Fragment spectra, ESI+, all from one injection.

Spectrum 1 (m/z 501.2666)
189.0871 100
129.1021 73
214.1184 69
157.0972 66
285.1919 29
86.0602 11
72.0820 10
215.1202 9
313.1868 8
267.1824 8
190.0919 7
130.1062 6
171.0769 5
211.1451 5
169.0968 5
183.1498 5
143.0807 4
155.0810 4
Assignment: Ion C21H37N6O8+, likely [M+H]+ of C21H36N6O8; structure open. RT 2.4 min.
Structure candidates for C21H36N6O8 [M+H]+, most likely first: CC(C)C(NC(=O)CN)C(=O)NCC(=O)NC(C(=O)N1CC(O)CC1C(=O)NCC(=O)O)C(C)C (in silico): 0.14 | other: 0.86
Peak assignments: 285.1919 C13H25N4O3+ | 267.1824 C13H23N4O2+ | 214.1184 C9H16N3O3+ | 211.1451 C11H19N2O2+ | 189.0871 C7H13N2O4+ | 183.1498 C10H19N2O+ | 171.0769 C7H11N2O3+ | 169.0968 C8H13N2O2+ | 157.0972 C7H13N2O2+ | 143.0807 C6H11N2O2+ | 129.1021 C6H13N2O+ | 86.0602 C4H8NO+

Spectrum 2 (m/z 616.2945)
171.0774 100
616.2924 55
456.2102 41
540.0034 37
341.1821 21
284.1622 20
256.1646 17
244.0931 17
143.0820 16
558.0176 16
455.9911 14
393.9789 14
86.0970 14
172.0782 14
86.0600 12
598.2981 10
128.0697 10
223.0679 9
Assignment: Ion C25H42N7O11+, likely [M+H]+ of C25H41N7O11; structure open. RT 2.4 min.
Peak assignments: 616.2924 C25H42N7O11+ precursor | 456.2102 C19H30N5O8+ (C6H12N2O3 lost) | 284.1622 C14H18N7+ | 223.0679 C5H11N4O6+ | 171.0774 C7H11N2O3+ | 143.0820 C6H11N2O2+ | 86.0970 C5H12N+ | 86.0600 C4H8NO+

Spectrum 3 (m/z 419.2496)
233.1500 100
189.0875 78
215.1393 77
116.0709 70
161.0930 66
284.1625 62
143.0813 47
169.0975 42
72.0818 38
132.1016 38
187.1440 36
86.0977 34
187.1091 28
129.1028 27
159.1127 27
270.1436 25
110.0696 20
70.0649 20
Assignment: Ion C18H35N4O7+, likely [M+H]+ of C18H34N4O7; structure open. RT 2.5 min.
Structure candidates for C18H34N4O7 [M+H]+, most likely first: CC(C)CC(NC(=O)C(NC(=O)C(CO)NC(=O)C(N)C(C)C)C(C)O)C(=O)O (in silico): 0.07 | CCC(C)C(NC(=O)C(NC(=O)C(CO)NC(=O)C(N)C(C)C)C(C)O)C(=O)O (in silico): 0.06 | other: 0.87
Peak assignments: 270.1436 C12H20N3O4+ (C6H15NO3 lost) | 233.1500 C10H21N2O4+ (C8H14N2O3 lost) | 215.1393 C10H19N2O3+ | 189.0875 C7H13N2O4+ | 187.1440 C9H19N2O2+ | 169.0975 C8H13N2O2+ | 161.0930 C6H13N2O3+ | 159.1127 C7H15N2O2+ | 143.0813 C6H11N2O2+ | 132.1016 C6H14NO2+ | 129.1028 C6H13N2O+ | 116.0709 C5H10NO2+ | 72.0818 C4H10N+ | 70.0649 C4H8N+

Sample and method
Organism or sample type: Acinonyx jubatus
MS platform: maXis
This injection: time: DAY 60; health: healthy; method: C18 positive ESI maXis; material: feces
Project: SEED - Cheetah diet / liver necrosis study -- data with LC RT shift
